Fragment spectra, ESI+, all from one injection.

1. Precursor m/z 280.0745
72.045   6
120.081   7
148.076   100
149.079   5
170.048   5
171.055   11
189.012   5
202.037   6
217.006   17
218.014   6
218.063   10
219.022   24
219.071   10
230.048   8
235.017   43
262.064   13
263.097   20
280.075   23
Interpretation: Ion C12H14N3O3S+, likely [M+H]+ of C12H13N3O3S; structure open. (p = 0.96). It comes off at 8.2 min.
Annotated peaks: 72.045 C3H6NO+; 120.081 C8H10N+ (loss of C4H4N2O3S); 148.076 C9H10NO+ (loss of C3H4N2O2S); 171.055 C10H7N2O+ (loss of C2H7NO2S); 189.012 C9H5N2OS+ (loss of C3H9NO2); 219.022 C10H7N2O2S+ (loss of C2H7NO); 235.017 C10H7N2O3S+ (loss of C2H7N); 262.064 C12H12N3O2S+ (loss of H2O); 280.075 C12H14N3O3S+ precursor

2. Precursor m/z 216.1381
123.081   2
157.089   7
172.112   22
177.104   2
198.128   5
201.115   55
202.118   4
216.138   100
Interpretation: Ion C14H18NO+, likely [M+H]+ of C14H17NO; structure open. (p = 0.98). It comes off at 8.2 min.
Annotated peaks: 172.112 C12H14N+ (loss of C2H4O); 198.128 C14H16N+ (loss of H2O); 216.138 C14H18NO+ precursor

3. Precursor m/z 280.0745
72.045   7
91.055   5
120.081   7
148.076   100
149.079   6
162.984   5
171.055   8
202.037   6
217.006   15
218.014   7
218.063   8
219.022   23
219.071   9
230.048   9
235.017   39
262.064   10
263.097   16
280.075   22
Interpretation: Ion C12H14N3O3S+, likely [M+H]+ of C12H13N3O3S; structure open. (p = 0.96). It comes off at 8.2 min.
Annotated peaks: 72.045 C3H6NO+; 91.055 C7H7+ (loss of C5H7N3O3S); 120.081 C8H10N+ (loss of C4H4N2O3S); 148.076 C9H10NO+ (loss of C3H4N2O2S); 171.055 C10H7N2O+ (loss of C2H7NO2S); 219.022 C10H7N2O2S+ (loss of C2H7NO); 235.017 C10H7N2O3S+ (loss of C2H7N); 262.064 C12H12N3O2S+ (loss of H2O); 280.075 C12H14N3O3S+ precursor

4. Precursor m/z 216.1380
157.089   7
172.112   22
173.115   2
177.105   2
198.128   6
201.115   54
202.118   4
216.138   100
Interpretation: Ion C14H18NO+, likely [M+H]+ of C14H17NO; structure open. (p = 0.98). It comes off at 8.3 min.
Annotated peaks: 172.112 C12H14N+ (loss of C2H4O); 198.128 C14H16N+ (loss of H2O); 216.138 C14H18NO+ precursor

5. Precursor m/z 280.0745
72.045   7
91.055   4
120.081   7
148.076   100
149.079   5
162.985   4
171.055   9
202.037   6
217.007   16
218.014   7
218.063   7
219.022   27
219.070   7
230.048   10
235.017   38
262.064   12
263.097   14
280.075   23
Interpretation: Ion C12H14N3O3S+, likely [M+H]+ of C12H13N3O3S; structure open. (p = 0.96). It comes off at 8.3 min.
Annotated peaks: 72.045 C3H6NO+; 91.055 C7H7+ (loss of C5H7N3O3S); 120.081 C8H10N+ (loss of C4H4N2O3S); 148.076 C9H10NO+ (loss of C3H4N2O2S); 171.055 C10H7N2O+ (loss of C2H7NO2S); 219.022 C10H7N2O2S+ (loss of C2H7NO); 235.017 C10H7N2O3S+ (loss of C2H7N); 262.064 C12H12N3O2S+ (loss of H2O); 280.075 C12H14N3O3S+ precursor

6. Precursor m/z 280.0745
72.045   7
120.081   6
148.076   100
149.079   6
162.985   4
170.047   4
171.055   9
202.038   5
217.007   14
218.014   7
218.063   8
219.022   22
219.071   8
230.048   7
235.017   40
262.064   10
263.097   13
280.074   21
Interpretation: Ion C12H14N3O3S+, likely [M+H]+ of C12H13N3O3S; structure open. (p = 0.96). It comes off at 8.3 min.
Annotated peaks: 72.045 C3H6NO+; 120.081 C8H10N+ (loss of C4H4N2O3S); 148.076 C9H10NO+ (loss of C3H4N2O2S); 171.055 C10H7N2O+ (loss of C2H7NO2S); 219.022 C10H7N2O2S+ (loss of C2H7NO); 235.017 C10H7N2O3S+ (loss of C2H7N); 262.064 C12H12N3O2S+ (loss of H2O); 280.074 C12H14N3O3S+ precursor

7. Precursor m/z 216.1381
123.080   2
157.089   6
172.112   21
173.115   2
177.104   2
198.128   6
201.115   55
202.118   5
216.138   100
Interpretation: Ion C14H18NO+, likely [M+H]+ of C14H17NO; structure open. (p = 0.98). It comes off at 8.3 min.
Annotated peaks: 172.112 C12H14N+ (loss of C2H4O); 198.128 C14H16N+ (loss of H2O); 216.138 C14H18NO+ precursor

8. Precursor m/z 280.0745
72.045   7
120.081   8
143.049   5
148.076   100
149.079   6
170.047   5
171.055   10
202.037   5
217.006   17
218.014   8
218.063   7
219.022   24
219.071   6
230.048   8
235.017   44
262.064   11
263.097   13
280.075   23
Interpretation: Ion C12H14N3O3S+, likely [M+H]+ of C12H13N3O3S; structure open. (p = 0.96). It comes off at 8.3 min.
Annotated peaks: 72.045 C3H6NO+; 120.081 C8H10N+ (loss of C4H4N2O3S); 143.049 C10H7O+ (loss of C2H7N3O2S); 148.076 C9H10NO+ (loss of C3H4N2O2S); 171.055 C10H7N2O+ (loss of C2H7NO2S); 219.022 C10H7N2O2S+ (loss of C2H7NO); 235.017 C10H7N2O3S+ (loss of C2H7N); 262.064 C12H12N3O2S+ (loss of H2O); 280.075 C12H14N3O3S+ precursor

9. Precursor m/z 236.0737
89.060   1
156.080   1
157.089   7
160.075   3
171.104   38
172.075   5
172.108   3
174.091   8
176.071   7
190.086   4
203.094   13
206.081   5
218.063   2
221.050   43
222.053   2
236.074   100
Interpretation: Ion formula C12H14NO2S+; adduct and structure open. Likely class: Naphthalenes. (p = 1.00). It comes off at 8.3 min.
Annotated peaks: 160.075 C10H10NO+ (loss of C2H4OS); 172.075 C11H10NO+ (loss of CH4OS); 176.071 C10H10NO2+ (loss of C2H4S); 190.086 C11H12NO2+ (loss of CH2S); 218.063 C12H12NOS+ (loss of H2O)

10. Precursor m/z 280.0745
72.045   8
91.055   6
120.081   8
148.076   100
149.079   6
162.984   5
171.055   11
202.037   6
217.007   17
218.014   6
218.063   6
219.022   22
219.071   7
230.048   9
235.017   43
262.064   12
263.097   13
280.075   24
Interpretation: Ion C12H14N3O3S+, likely [M+H]+ of C12H13N3O3S; structure open. (p = 0.96). It comes off at 8.3 min.
Annotated peaks: 72.045 C3H6NO+; 91.055 C7H7+ (loss of C5H7N3O3S); 120.081 C8H10N+ (loss of C4H4N2O3S); 148.076 C9H10NO+ (loss of C3H4N2O2S); 171.055 C10H7N2O+ (loss of C2H7NO2S); 219.022 C10H7N2O2S+ (loss of C2H7NO); 235.017 C10H7N2O3S+ (loss of C2H7N); 262.064 C12H12N3O2S+ (loss of H2O); 280.075 C12H14N3O3S+ precursor

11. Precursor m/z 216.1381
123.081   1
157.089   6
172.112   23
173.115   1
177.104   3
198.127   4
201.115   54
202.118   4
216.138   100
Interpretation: Ion C14H18NO+, likely [M+H]+ of C14H17NO; structure open. (p = 0.98). It comes off at 8.3 min.
Annotated peaks: 172.112 C12H14N+ (loss of C2H4O); 198.127 C14H16N+ (loss of H2O); 216.138 C14H18NO+ precursor

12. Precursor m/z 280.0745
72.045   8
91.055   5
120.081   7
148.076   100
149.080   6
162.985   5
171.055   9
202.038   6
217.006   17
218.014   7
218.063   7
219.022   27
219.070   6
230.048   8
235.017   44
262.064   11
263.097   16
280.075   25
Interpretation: Ion C12H14N3O3S+, likely [M+H]+ of C12H13N3O3S; structure open. (p = 0.96). It comes off at 8.3 min.
Annotated peaks: 72.045 C3H6NO+; 91.055 C7H7+ (loss of C5H7N3O3S); 120.081 C8H10N+ (loss of C4H4N2O3S); 148.076 C9H10NO+ (loss of C3H4N2O2S); 171.055 C10H7N2O+ (loss of C2H7NO2S); 219.022 C10H7N2O2S+ (loss of C2H7NO); 235.017 C10H7N2O3S+ (loss of C2H7N); 262.064 C12H12N3O2S+ (loss of H2O); 280.075 C12H14N3O3S+ precursor

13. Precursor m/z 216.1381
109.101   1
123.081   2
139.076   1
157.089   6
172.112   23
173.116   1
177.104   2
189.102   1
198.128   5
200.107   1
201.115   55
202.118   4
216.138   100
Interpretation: Ion C14H18NO+, likely [M+H]+ of C14H17NO; structure open. (p = 0.98). It comes off at 8.3 min.
Annotated peaks: 172.112 C12H14N+ (loss of C2H4O); 198.128 C14H16N+ (loss of H2O); 216.138 C14H18NO+ precursor

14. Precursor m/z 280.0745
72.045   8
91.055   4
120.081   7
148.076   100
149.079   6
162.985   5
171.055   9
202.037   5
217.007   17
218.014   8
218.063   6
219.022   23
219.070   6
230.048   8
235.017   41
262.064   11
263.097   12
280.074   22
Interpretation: Ion C12H14N3O3S+, likely [M+H]+ of C12H13N3O3S; structure open. (p = 0.96). It comes off at 8.3 min.
Annotated peaks: 72.045 C3H6NO+; 91.055 C7H7+ (loss of C5H7N3O3S); 120.081 C8H10N+ (loss of C4H4N2O3S); 148.076 C9H10NO+ (loss of C3H4N2O2S); 171.055 C10H7N2O+ (loss of C2H7NO2S); 219.022 C10H7N2O2S+ (loss of C2H7NO); 235.017 C10H7N2O3S+ (loss of C2H7N); 262.064 C12H12N3O2S+ (loss of H2O); 280.074 C12H14N3O3S+ precursor

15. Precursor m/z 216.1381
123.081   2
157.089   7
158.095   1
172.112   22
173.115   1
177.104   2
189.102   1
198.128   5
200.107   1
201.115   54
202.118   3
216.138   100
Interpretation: Ion C14H18NO+, likely [M+H]+ of C14H17NO; structure open. (p = 0.98). It comes off at 8.3 min.
Annotated peaks: 123.081 C8H11O+ (loss of C6H7N); 172.112 C12H14N+ (loss of C2H4O); 198.128 C14H16N+ (loss of H2O); 216.138 C14H18NO+ precursor

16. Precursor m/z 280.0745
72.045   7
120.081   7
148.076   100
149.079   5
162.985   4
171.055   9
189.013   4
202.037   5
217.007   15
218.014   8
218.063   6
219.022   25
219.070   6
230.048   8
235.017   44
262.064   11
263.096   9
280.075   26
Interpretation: Ion C12H14N3O3S+, likely [M+H]+ of C12H13N3O3S; structure open. (p = 0.96). It comes off at 8.3 min.
Annotated peaks: 72.045 C3H6NO+; 120.081 C8H10N+ (loss of C4H4N2O3S); 148.076 C9H10NO+ (loss of C3H4N2O2S); 171.055 C10H7N2O+ (loss of C2H7NO2S); 189.013 C9H5N2OS+ (loss of C3H9NO2); 219.022 C10H7N2O2S+ (loss of C2H7NO); 235.017 C10H7N2O3S+ (loss of C2H7N); 262.064 C12H12N3O2S+ (loss of H2O); 280.075 C12H14N3O3S+ precursor

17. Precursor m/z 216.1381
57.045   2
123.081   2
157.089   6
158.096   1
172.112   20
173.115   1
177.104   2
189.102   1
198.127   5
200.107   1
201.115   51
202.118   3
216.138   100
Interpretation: Ion C14H18NO+, likely [M+H]+ of C14H17NO; structure open. (p = 0.98). It comes off at 8.3 min.
Annotated peaks: 172.112 C12H14N+ (loss of C2H4O); 198.127 C14H16N+ (loss of H2O); 216.138 C14H18NO+ precursor

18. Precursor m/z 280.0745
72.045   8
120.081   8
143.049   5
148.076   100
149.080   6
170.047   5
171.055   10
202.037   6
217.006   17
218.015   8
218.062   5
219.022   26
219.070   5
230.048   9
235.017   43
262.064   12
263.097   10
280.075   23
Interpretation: Ion C12H14N3O3S+, likely [M+H]+ of C12H13N3O3S; structure open. (p = 0.96). It comes off at 8.3 min.
Annotated peaks: 72.045 C3H6NO+; 120.081 C8H10N+ (loss of C4H4N2O3S); 143.049 C10H7O+ (loss of C2H7N3O2S); 148.076 C9H10NO+ (loss of C3H4N2O2S); 171.055 C10H7N2O+ (loss of C2H7NO2S); 219.022 C10H7N2O2S+ (loss of C2H7NO); 235.017 C10H7N2O3S+ (loss of C2H7N); 262.064 C12H12N3O2S+ (loss of H2O); 280.075 C12H14N3O3S+ precursor

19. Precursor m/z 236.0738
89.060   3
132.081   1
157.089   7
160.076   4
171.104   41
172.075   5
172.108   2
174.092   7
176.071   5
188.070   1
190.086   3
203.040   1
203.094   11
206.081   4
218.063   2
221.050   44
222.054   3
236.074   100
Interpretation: Ion formula C12H14NO2S+; adduct and structure open. Likely class: Naphthalenes. (p = 1.00). It comes off at 8.3 min.
Annotated peaks: 160.076 C10H10NO+ (loss of C2H4OS); 172.075 C11H10NO+ (loss of CH4OS); 176.071 C10H10NO2+ (loss of C2H4S); 190.086 C11H12NO2+ (loss of CH2S); 218.063 C12H12NOS+ (loss of H2O)

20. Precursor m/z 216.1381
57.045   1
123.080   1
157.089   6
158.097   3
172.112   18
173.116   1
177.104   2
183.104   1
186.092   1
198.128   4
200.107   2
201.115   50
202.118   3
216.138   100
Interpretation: Ion C14H18NO+, likely [M+H]+ of C14H17NO; structure open. (p = 0.98). It comes off at 8.3 min.
Annotated peaks: 158.097 C11H12N+ (loss of C3H6O); 172.112 C12H14N+ (loss of C2H4O); 198.128 C14H16N+ (loss of H2O); 216.138 C14H18NO+ precursor

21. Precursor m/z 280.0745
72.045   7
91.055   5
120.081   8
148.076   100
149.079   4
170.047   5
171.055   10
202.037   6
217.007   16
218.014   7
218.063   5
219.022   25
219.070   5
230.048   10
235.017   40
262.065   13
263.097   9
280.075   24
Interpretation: Ion C12H14N3O3S+, likely [M+H]+ of C12H13N3O3S; structure open. (p = 0.96). It comes off at 8.3 min.
Annotated peaks: 72.045 C3H6NO+; 91.055 C7H7+ (loss of C5H7N3O3S); 120.081 C8H10N+ (loss of C4H4N2O3S); 148.076 C9H10NO+ (loss of C3H4N2O2S); 171.055 C10H7N2O+ (loss of C2H7NO2S); 219.022 C10H7N2O2S+ (loss of C2H7NO); 235.017 C10H7N2O3S+ (loss of C2H7N); 262.065 C12H12N3O2S+ (loss of H2O); 280.075 C12H14N3O3S+ precursor

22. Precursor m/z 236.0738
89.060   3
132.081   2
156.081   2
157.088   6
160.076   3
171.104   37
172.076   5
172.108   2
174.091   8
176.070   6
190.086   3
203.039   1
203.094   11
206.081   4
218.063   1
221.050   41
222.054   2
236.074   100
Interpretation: Ion formula C12H14NO2S+; adduct and structure open. Likely class: Naphthalenes. (p = 1.00). It comes off at 8.4 min.
Annotated peaks: 132.081 C9H10N+ (loss of C3H4O2S); 156.081 C11H10N+ (loss of CH4O2S); 160.076 C10H10NO+ (loss of C2H4OS); 172.076 C11H10NO+ (loss of CH4OS); 176.070 C10H10NO2+ (loss of C2H4S); 190.086 C11H12NO2+ (loss of CH2S)

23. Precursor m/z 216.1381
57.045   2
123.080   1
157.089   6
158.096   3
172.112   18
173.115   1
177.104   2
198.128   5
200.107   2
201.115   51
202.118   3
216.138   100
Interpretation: Ion C14H18NO+, likely [M+H]+ of C14H17NO; structure open. (p = 0.98). It comes off at 8.4 min.
Annotated peaks: 158.096 C11H12N+ (loss of C3H6O); 172.112 C12H14N+ (loss of C2H4O); 198.128 C14H16N+ (loss of H2O); 216.138 C14H18NO+ precursor

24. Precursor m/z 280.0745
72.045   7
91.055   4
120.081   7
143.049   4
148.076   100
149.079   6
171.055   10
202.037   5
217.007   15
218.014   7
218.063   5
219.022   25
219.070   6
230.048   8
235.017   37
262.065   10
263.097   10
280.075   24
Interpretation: Ion C12H14N3O3S+, likely [M+H]+ of C12H13N3O3S; structure open. (p = 0.96). It comes off at 8.4 min.
Annotated peaks: 72.045 C3H6NO+; 120.081 C8H10N+ (loss of C4H4N2O3S); 148.076 C9H10NO+ (loss of C3H4N2O2S); 171.055 C10H7N2O+ (loss of C2H7NO2S); 219.022 C10H7N2O2S+ (loss of C2H7NO); 235.017 C10H7N2O3S+ (loss of C2H7N); 262.065 C12H12N3O2S+ (loss of H2O); 280.075 C12H14N3O3S+ precursor

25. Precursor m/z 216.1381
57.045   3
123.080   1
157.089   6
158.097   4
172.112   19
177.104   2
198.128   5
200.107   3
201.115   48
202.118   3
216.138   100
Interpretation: Ion C14H18NO+, likely [M+H]+ of C14H17NO; structure open. (p = 0.98). It comes off at 8.4 min.
Annotated peaks: 158.097 C11H12N+ (loss of C3H6O); 172.112 C12H14N+ (loss of C2H4O); 198.128 C14H16N+ (loss of H2O); 200.107 C13H14NO+ (loss of CH4); 216.138 C14H18NO+ precursor

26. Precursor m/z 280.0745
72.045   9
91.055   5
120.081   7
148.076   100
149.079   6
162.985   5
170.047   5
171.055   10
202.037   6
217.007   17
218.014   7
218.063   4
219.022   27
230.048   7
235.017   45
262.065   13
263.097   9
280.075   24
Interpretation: Ion C12H14N3O3S+, likely [M+H]+ of C12H13N3O3S; structure open. (p = 0.96). It comes off at 8.4 min.
Annotated peaks: 72.045 C3H6NO+; 91.055 C7H7+ (loss of C5H7N3O3S); 120.081 C8H10N+ (loss of C4H4N2O3S); 148.076 C9H10NO+ (loss of C3H4N2O2S); 171.055 C10H7N2O+ (loss of C2H7NO2S); 219.022 C10H7N2O2S+ (loss of C2H7NO); 235.017 C10H7N2O3S+ (loss of C2H7N); 262.065 C12H12N3O2S+ (loss of H2O); 280.075 C12H14N3O3S+ precursor

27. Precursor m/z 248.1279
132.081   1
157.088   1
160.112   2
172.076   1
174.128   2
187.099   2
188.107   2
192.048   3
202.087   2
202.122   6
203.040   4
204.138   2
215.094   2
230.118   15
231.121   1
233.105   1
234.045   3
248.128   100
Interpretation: Best ion formula, uncertain: C14H18NO3+. (p = 0.77). It comes off at 8.4 min.
Annotated peaks: 132.081 C9H10N+ (loss of C5H8O3); 160.112 C11H14N+ (loss of C3H4O3); 172.076 C11H10NO+ (loss of C3H8O2); 174.128 C12H16N+ (loss of C2H2O3); 188.107 C12H14NO+ (loss of C2H4O2); 202.087 C12H12NO2+ (loss of C2H6O); 202.122 C13H16NO+ (loss of CH2O2); 204.138 C13H18NO+ (loss of CO2); 230.118 C14H16NO2+ (loss of H2O); 248.128 C14H18NO3+ precursor

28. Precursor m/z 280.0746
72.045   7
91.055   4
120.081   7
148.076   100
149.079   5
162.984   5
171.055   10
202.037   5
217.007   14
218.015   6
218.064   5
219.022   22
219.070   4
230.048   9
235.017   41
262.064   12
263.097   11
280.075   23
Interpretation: Ion C12H14N3O3S+, likely [M+H]+ of C12H13N3O3S; structure open. (p = 0.96). It comes off at 8.4 min.
Annotated peaks: 72.045 C3H6NO+; 91.055 C7H7+ (loss of C5H7N3O3S); 120.081 C8H10N+ (loss of C4H4N2O3S); 148.076 C9H10NO+ (loss of C3H4N2O2S); 171.055 C10H7N2O+ (loss of C2H7NO2S); 219.022 C10H7N2O2S+ (loss of C2H7NO); 235.017 C10H7N2O3S+ (loss of C2H7N); 262.064 C12H12N3O2S+ (loss of H2O); 280.075 C12H14N3O3S+ precursor

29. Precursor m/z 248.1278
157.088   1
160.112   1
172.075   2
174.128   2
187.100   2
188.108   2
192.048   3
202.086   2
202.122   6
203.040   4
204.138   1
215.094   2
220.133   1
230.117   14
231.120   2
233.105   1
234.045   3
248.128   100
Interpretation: Ion C14H18NO3+, likely [M+H]+ of C14H17NO3; structure open. (p = 0.83). It comes off at 8.4 min.
Annotated peaks: 157.088 C8H13O3+ (loss of C6H5N); 160.112 C11H14N+ (loss of C3H4O3); 172.075 C11H10NO+ (loss of C3H8O2); 174.128 C12H16N+ (loss of C2H2O3); 188.108 C12H14NO+ (loss of C2H4O2); 202.086 C12H12NO2+ (loss of C2H6O); 202.122 C13H16NO+ (loss of CH2O2); 204.138 C13H18NO+ (loss of CO2); 220.133 C13H18NO2+ (loss of CO); 230.117 C14H16NO2+ (loss of H2O); 248.128 C14H18NO3+ precursor
Possible structures for C14H17NO3 [M+H]+ (probability): CCC1(C)C(=O)OCc2c1cc1n(c2=O)CCC1 (in silico) 8%; 4-amino-5,6,7-triethyl-2-benzofuran-1,3-dione, CCc1c(N)c2c(c(CC)c1CC)C(=O)OC2=O 5%; none of these 87%

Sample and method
Source given for the study: environmental samples
Method: carbonyl derivatization
Data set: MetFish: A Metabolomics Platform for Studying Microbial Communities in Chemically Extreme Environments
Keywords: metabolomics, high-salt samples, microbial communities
